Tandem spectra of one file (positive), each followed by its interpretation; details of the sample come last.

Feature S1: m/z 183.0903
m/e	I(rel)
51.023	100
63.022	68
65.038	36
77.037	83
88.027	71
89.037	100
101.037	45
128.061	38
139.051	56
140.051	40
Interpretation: C12H11N2+; most likely C12H10N2 as [M+H]+. No structure assigned. Confidence 0.96. tR 102 s.
Assigned peaks: 140.051: C10H6N+ (loss of C2H5N); 101.037: C8H5+ (loss of C4H6N2); 89.037: C7H5+ (loss of C5H6N2); 77.037: C6H5+; 65.038: C5H5+; 63.022: C5H3+; 51.023: C4H3+
Chance of each structure for C12H10N2 [M+H]+: 5,10-dihydrophenazine, c1ccc2c(c1)Nc1ccccc1N2, p=0.07; 9H-carbazol-3-amine, Nc1ccc2[nH]c3ccccc3c2c1, p=0.05; other, p=0.88

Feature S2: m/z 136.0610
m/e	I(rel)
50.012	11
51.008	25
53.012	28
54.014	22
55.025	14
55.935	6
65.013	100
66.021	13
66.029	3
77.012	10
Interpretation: Ion formula C5H6N5+; adduct and structure open. Confidence 1.00. tR 22 s.
Assigned peaks: 77.012: C4HN2+ (loss of CH5N3); 65.013: C3HN2+ (loss of C2H5N3); 53.012: C2HN2+ (loss of C3H5N3)

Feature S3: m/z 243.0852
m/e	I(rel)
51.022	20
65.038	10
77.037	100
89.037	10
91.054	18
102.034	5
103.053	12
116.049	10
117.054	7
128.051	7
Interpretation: lumichrome, Cc1cc2nc3[nH]c(=O)[nH]c(=O)c3nc2cc1C; C12H10N4O2, [M+H]+. No standard was run. Class: Pteridines and derivatives. Confidence 0.95. tR 78 s.
Assigned peaks: 116.049: C8H6N+; 103.053: C8H7+; 102.034: C7H4N+; 91.054: C7H7+; 77.037: C6H5+ phenyl; 65.038: C5H5+; 51.022: C4H3+
Chance of each structure for C12H10N4O2 [M+H]+: lumichrome, Cc1cc2nc3[nH]c(=O)[nH]c(=O)c3nc2cc1C, p=0.95; other, p=0.05

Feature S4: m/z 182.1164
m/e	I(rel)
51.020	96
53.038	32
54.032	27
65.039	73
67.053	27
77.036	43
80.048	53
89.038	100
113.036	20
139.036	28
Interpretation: C10H16NO2+; most likely C10H15NO2 as [M+H]+. No structure assigned. Confidence 0.99. tR 70 s.
Assigned peaks: 89.038: C7H5+ (loss of C3H11NO2); 80.048: C5H6N+; 67.053: C5H7+; 65.039: C5H5+; 54.032: C3H4N+; 53.038: C4H5+
Chance of each structure for C10H15NO2 [M+H]+: Methylecgonidine, COC(=O)C1=CCC2CCC1N2C, p=0.38; Hexapropymate, C#CCC1(OC(N)=O)CCCCC1, p=0.12; other, p=0.50

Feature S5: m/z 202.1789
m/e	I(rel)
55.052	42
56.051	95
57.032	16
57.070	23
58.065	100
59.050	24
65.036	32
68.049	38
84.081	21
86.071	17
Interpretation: C11H24NO2+; most likely C11H23NO2 as [M+H]+. No structure assigned. Confidence 0.95. tR 20 s.
Assigned peaks: 84.081: C5H10N+; 68.049: C4H6N+; 59.050: C3H7O+; 58.065: C3H8N+; 57.070: C4H9+; 56.051: C3H6N+
Chance of each structure for C11H23NO2 [M+H]+: 4-Hydroxy-1-(2-hydroxyethyl)-2,2,6,6-tetramethylpiperidine, CC1(C)CC(O)CC(C)(C)N1CCO, p=0.12; other, p=0.88

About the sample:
Sample origin: Antarctic bacteria
Mass spectrometer: Agilent QTOF
Preparation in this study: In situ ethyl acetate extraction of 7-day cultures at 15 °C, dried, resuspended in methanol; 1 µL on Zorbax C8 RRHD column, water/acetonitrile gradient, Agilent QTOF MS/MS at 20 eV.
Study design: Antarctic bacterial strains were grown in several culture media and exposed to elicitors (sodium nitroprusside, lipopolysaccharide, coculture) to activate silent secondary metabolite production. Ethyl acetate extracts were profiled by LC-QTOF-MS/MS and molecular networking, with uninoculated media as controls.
Medium: ISP4
Project: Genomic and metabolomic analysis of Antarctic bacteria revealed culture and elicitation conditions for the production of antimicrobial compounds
Keywords: Metabolome, Antarctic, Bacteria
